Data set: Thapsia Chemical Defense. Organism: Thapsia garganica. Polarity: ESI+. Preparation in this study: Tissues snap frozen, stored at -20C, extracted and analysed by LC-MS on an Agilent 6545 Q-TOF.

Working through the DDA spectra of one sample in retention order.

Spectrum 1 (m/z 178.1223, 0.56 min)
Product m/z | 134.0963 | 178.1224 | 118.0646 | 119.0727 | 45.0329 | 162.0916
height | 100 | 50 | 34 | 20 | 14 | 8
label | C9H12N+ | C11H16NO+ (precursor) | C8H8N+ | C8H9N+• | C2H5O+ | C10H12NO+
Annotation?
C11H16NO+; most likely C11H15NO as [M+H]+. No structure assigned.

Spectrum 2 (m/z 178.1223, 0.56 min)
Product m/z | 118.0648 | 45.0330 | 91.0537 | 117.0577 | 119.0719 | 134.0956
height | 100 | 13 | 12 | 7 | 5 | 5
label | C8H8N+ | C2H5O+ | C7H7+ | - | - | C9H12N+
What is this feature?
The ion is C11H16NO+.

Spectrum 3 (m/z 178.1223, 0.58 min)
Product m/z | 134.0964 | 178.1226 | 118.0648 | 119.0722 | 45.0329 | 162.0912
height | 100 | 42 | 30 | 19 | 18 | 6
label | C9H12N+ | C11H16NO+ (precursor) | C8H8N+ | C8H9N+• | C2H5O+ | C10H12NO+
What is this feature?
C11H16NO+; most likely C11H15NO as [M+H]+. No structure assigned.

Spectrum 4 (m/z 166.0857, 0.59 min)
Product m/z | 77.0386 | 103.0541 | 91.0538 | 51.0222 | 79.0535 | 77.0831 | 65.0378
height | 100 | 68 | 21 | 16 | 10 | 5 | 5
label | C6H5+ | C8H7+ | C7H7+ | C4H3+ | C6H7+ | - | C5H5+
What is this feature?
The ion is C9H12NO2+.

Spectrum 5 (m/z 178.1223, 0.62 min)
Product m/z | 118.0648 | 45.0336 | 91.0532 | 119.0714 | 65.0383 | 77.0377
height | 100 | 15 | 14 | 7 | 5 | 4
label | C8H8N+ | C2H5O+ | C7H7+ | - | C5H5+ | C6H5+
What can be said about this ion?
The ion is C11H16NO+.

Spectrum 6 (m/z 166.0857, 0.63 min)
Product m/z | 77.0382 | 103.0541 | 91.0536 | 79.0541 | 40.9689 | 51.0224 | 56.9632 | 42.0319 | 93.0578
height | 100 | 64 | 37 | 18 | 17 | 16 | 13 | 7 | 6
label | C6H5+ | C8H7+ | C7H7+ | C6H7+ | - | C4H3+ | - | - | -
What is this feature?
The ion is C9H12NO2+.

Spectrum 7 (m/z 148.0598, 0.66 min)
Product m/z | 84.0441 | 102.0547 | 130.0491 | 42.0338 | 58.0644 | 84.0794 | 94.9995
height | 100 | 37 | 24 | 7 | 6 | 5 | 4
label | C4H6NO+ | C4H8NO2+ | C5H8NO3+ | - | - | - | -
Best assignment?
Putatively glutamic acid (C5H9NO4, [M+H]+): NC(CCC(=O)O)C(=O)O. (Organic acids and derivatives > Carboxylic acids and derivatives)

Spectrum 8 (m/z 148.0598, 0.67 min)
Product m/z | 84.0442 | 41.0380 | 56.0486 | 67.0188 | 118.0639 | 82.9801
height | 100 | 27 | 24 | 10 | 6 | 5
label | C4H6NO+ | C3H5+ | C3H6N+ | C4H3O+ | - | -
Identity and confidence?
[M+H]+ of C5H9NO4: glutamic acid, NC(CCC(=O)O)C(=O)O. Likely class: Carboxylic acids and derivatives.
Chance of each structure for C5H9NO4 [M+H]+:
- glutamic acid, NC(CCC(=O)O)C(=O)O 0.91
- other 0.09

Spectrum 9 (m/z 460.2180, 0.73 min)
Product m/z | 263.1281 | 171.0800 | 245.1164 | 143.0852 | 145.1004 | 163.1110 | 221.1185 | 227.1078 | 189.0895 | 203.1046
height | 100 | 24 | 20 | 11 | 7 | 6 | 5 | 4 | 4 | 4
label | C15H19O4+ | C12H11O+ | C15H17O3+ | C11H11+ | C11H13+ | C11H15O+ | - | - | C12H13O2+ | C13H15O2+
Identity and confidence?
C21H34NO10+; most likely C21H30O10 as [M+NH4]+. No structure assigned.

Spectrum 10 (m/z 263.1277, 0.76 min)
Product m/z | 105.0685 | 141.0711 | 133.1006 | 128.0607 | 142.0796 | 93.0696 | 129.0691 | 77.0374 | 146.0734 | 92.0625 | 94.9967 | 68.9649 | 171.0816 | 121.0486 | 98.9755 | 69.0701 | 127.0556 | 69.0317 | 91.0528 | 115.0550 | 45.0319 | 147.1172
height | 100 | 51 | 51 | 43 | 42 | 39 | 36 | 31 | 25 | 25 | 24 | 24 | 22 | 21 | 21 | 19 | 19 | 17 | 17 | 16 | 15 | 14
label | C8H9+ | - | C10H13+ | C10H8+• | - | C7H9+ | C10H9+ | C6H5+ | - | C7H8+• | - | - | - | C4H9O4+ | - | C5H9+ | - | - | C7H7+ | C9H7+ | - | C11H15+
Annotation?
C15H19O4+; most likely C15H18O4 as [M+H]+. No structure assigned.

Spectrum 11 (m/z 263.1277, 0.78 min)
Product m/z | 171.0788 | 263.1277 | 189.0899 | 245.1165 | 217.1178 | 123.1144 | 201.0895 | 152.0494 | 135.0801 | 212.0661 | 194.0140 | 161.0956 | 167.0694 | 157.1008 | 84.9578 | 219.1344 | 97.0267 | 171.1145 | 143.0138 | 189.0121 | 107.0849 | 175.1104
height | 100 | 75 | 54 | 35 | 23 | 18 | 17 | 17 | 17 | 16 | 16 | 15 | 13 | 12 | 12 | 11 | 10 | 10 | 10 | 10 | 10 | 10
label | C12H11O+ | C15H19O4+ (precursor) | C12H13O2+ | C15H17O3+ | - | - | C13H13O2+ | - | C9H11O+ | - | - | C11H13O+ | C9H11O3+ | C12H13+ | - | - | - | - | - | - | C8H11+ | C12H15O+
Annotation?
The ion is C15H19O4+.
Chance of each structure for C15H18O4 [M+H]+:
- Austricine, CC1=CC(=O)C2=C(C)CC(O)C3C(C)C(=O)OC3C12 0.14
- CC1=C2C(=O)C=C(CO)C2C2OC(=O)C(C)C2CC1 0.06
- C=C1CC(=O)C2=C(C)CC(O)C3C(C)C(=O)OC3C12 0.04
- CC1=CC(=O)C2=C(C)CC3OC(=O)C(C)C3C(O)C12 0.03
- other 0.73

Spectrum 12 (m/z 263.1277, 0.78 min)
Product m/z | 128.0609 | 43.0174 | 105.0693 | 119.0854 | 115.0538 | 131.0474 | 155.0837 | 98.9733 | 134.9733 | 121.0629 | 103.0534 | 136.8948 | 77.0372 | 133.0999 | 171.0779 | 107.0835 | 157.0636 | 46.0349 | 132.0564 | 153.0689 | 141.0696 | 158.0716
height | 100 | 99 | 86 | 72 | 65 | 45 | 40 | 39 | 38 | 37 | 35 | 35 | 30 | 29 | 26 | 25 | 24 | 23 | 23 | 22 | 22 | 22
label | C10H8+• | C2H3O+ | C8H9+ | C9H11+ | C9H7+ | - | - | - | - | - | C8H7+ | - | C6H5+ | C10H13+ | - | - | C11H9O+ | - | C9H8O+• | C12H9+ | C11H9+ | C11H10O+•
Best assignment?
C15H19O4+; most likely C15H18O4 as [M+H]+. No structure assigned.
Chance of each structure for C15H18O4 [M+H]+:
- CC1=C2C3OC(=O)C(C)C3C3OC3C2(C)CCC1=O 0.07
- Artemisin, CC1=C2C3OC(=O)C(C)C3C(O)CC2(C)C=CC1=O 0.04
- other 0.89

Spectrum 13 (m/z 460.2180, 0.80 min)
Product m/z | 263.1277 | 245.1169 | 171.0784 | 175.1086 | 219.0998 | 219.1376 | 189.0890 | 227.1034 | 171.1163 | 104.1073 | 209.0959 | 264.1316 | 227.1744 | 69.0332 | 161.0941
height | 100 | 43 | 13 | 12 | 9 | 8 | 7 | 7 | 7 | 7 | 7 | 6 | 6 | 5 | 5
label | C15H19O4+ | C15H17O3+ | - | - | C13H15O3+ | C14H19O2+ | C12H13O2+ | - | C13H15+ | - | C15H13O+ | - | - | C4H5O+ | -
Annotation?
C21H34NO10+; most likely C21H30O10 as [M+NH4]+. No structure assigned.

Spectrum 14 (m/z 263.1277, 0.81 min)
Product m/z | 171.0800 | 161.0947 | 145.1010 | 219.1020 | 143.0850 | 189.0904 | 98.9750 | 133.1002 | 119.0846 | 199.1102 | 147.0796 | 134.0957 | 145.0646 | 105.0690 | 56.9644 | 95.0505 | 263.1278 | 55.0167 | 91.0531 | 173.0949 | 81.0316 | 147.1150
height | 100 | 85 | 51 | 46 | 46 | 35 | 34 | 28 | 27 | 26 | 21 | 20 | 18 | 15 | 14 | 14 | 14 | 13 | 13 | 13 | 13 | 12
label | C12H11O+ | C11H13O+ | C11H13+ | C13H15O3+ | C11H11+ | C12H13O2+ | - | C10H13+ | C9H11+ | C14H15O+ | C10H11O+ | - | C10H9O+ | C8H9+ | - | - | C15H19O4+ (precursor) | C3H3O+ | C7H7+ | C12H13O+ | - | -
What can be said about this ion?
The ion is C15H19O4+.

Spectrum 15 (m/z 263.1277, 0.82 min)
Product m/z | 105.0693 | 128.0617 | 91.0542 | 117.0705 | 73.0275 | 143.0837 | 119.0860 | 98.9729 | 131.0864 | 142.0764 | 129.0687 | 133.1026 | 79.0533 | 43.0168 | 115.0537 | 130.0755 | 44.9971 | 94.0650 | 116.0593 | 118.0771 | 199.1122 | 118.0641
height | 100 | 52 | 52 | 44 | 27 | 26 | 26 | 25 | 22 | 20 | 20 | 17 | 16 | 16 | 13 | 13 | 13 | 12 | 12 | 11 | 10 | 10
label | C8H9+ | C10H8+• | C7H7+ | C9H9+ | C3H5O2+ | - | C9H11+ | - | - | C11H10+• | C10H9+ | - | C6H7+ | C2H3O+ | C9H7+ | - | CHO2+ | - | - | C9H10+• | C14H15O+ | -
Which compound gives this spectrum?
The ion is C15H19O4+.

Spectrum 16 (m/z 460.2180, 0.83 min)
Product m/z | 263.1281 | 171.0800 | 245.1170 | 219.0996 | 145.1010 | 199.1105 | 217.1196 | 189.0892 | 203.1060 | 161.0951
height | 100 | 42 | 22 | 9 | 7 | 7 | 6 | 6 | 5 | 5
label | C15H19O4+ | C12H11O+ | C15H17O3+ | C13H15O3+ | C11H13+ | C14H15O+ | - | C12H13O2+ | C13H15O2+ | C11H13O+
Which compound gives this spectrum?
C21H34NO10+; most likely C21H30O10 as [M+NH4]+. No structure assigned.

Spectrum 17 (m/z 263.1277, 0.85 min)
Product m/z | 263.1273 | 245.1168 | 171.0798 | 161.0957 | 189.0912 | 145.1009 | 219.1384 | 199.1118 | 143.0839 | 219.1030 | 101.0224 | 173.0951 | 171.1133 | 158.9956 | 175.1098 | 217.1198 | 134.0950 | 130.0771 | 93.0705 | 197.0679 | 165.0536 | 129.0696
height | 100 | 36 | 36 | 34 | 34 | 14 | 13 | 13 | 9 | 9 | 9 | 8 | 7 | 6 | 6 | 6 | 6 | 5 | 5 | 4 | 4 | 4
label | C15H19O4+ (precursor) | C15H17O3+ | C12H11O+ | C11H13O+ | C12H13O2+ | C11H13+ | C14H19O2+ | C14H15O+ | C11H11+ | - | C4H5O3+ | C12H13O+ | - | - | - | - | - | C10H10+• | C7H9+ | - | C9H9O3+ | C10H9+
Which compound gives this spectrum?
The ion is C15H19O4+.

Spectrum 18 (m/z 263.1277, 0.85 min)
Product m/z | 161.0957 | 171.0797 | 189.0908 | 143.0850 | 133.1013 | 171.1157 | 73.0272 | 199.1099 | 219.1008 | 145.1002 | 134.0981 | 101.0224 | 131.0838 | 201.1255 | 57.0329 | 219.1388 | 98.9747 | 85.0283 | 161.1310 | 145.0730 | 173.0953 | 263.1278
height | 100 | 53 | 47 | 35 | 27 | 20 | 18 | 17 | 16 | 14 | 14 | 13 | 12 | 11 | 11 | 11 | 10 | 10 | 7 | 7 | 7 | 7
label | C11H13O+ | C12H11O+ | C12H13O2+ | C11H11+ | C10H13+ | C13H15+ | C3H5O2+ | C14H15O+ | C13H15O3+ | C11H13+ | - | C4H5O3+ | - | C14H17O+ | C3H5O+ | C14H19O2+ | - | C4H5O2+ | C12H17+ | - | C12H13O+ | C15H19O4+ (precursor)
What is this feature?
The ion is C15H19O4+.

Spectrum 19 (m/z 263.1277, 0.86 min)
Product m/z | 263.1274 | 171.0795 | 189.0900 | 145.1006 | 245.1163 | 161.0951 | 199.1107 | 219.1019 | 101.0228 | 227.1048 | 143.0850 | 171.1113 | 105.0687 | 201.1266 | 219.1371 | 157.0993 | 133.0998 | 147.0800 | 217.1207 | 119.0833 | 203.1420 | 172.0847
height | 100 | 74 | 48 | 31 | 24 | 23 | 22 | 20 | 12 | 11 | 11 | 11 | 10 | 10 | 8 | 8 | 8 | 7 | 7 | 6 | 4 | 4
label | C15H19O4+ (precursor) | C12H11O+ | C12H13O2+ | C11H13+ | C15H17O3+ | C11H13O+ | C14H15O+ | C13H15O3+ | C4H5O3+ | C15H15O2+ | C11H11+ | - | C8H9+ | C14H17O+ | C14H19O2+ | - | C10H13+ | C10H11O+ | C14H17O2+ | - | - | -
Best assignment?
The ion is C15H19O4+.

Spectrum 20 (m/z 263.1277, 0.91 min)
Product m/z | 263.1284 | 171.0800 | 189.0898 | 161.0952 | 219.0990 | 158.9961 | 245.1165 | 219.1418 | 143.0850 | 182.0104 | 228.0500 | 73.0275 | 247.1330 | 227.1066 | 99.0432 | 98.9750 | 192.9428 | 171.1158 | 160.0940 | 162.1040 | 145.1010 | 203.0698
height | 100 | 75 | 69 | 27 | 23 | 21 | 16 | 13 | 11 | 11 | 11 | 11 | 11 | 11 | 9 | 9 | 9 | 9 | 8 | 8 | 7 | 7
label | C15H19O4+ (precursor) | C12H11O+ | C12H13O2+ | C11H13O+ | - | - | C15H17O3+ | - | C11H11+ | - | - | C3H5O2+ | - | C15H15O2+ | C5H7O2+ | - | - | C13H15+ | - | C11H14O+• | C11H13+ | C12H11O3+
What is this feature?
The ion is C15H19O4+.

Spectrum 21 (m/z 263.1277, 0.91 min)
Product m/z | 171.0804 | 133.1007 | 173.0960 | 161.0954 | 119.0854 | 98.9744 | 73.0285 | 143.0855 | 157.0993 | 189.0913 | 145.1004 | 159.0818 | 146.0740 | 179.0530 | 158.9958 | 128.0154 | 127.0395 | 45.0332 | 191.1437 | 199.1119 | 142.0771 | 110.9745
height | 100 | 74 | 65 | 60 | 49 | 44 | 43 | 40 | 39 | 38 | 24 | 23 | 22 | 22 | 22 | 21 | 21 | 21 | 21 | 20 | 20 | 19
label | C12H11O+ | C10H13+ | C12H13O+ | C11H13O+ | C9H11+ | - | C3H5O2+ | C11H11+ | - | C12H13O2+ | C11H13+ | - | - | - | - | - | C6H7O3+ | C2H5O+ | C13H19O+ | C14H15O+ | C11H10+• | -
What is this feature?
The ion is C15H19O4+.

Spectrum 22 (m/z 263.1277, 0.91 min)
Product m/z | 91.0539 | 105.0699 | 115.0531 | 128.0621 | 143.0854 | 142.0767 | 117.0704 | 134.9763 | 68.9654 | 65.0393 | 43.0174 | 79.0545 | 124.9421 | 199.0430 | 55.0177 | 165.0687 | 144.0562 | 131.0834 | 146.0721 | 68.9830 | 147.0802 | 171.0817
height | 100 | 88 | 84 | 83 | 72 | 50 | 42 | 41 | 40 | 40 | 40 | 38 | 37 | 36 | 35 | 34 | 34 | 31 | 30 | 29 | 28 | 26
label | C7H7+ | C8H9+ | C9H7+ | C10H8+• | C11H11+ | C11H10+• | C9H9+ | - | - | C5H5+ | C2H3O+ | C6H7+ | - | - | C3H3O+ | C13H9+ | C10H8O+• | - | C10H10O+• | - | C10H11O+ | -
What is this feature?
C15H19O4+; most likely C15H18O4 as [M+H]+. No structure assigned.
Chance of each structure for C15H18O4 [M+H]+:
- Austricine, CC1=CC(=O)C2=C(C)CC(O)C3C(C)C(=O)OC3C12 0.08
- CC1=C2C3OC(=O)C(C)C3C3OC3C2(C)CCC1=O 0.08
- other 0.84

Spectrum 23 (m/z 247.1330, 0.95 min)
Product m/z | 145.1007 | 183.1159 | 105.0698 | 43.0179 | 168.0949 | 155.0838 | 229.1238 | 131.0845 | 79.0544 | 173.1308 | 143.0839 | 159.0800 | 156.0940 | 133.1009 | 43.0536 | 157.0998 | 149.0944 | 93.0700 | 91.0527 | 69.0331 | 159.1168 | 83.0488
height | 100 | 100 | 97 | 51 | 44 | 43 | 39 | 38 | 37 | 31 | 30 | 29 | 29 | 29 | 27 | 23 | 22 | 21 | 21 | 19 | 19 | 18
label | C11H13+ | C14H15+ | C8H9+ | C2H3O+ | - | - | - | C10H11+ | C6H7+ | C13H17+ | C11H11+ | C11H11O+ | C12H12+• | C10H13+ | C3H7+ | C12H13+ | C10H13O+ | C7H9+ | - | C4H5O+ | C12H15+ | C5H7O+
Annotation?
The ion is C15H19O3+.

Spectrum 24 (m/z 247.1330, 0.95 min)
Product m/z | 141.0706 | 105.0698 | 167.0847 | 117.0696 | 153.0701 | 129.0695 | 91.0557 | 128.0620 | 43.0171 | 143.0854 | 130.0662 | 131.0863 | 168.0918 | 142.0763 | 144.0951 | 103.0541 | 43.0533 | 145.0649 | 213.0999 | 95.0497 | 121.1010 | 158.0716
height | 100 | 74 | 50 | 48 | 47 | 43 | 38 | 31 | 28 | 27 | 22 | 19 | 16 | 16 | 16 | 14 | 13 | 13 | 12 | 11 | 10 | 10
label | C11H9+ | C8H9+ | C13H11+ | C9H9+ | C12H9+ | C10H9+ | - | C10H8+• | C2H3O+ | C11H11+ | - | - | C13H12+• | - | - | C8H7+ | C3H7+ | C10H9O+ | - | C6H7O+ | C9H13+ | C11H10O+•
Identity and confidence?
The ion is C15H19O3+.

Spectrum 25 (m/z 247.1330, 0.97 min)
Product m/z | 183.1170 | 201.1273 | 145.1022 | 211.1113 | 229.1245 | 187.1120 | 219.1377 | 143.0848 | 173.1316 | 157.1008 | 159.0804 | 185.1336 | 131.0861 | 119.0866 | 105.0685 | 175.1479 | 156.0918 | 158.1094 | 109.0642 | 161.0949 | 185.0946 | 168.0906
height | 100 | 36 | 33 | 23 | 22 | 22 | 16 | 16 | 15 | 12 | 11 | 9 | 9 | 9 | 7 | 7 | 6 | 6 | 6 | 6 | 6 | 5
label | C14H15+ | C14H17O+ | - | C15H15O+ | - | C13H15O+ | C14H19O2+ | C11H11+ | C13H17+ | C12H13+ | C11H11O+ | - | C10H11+ | - | C8H9+ | C13H19+ | - | - | C7H9O+ | C11H13O+ | C13H13O+ | -
Annotation?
The ion is C15H19O3+.
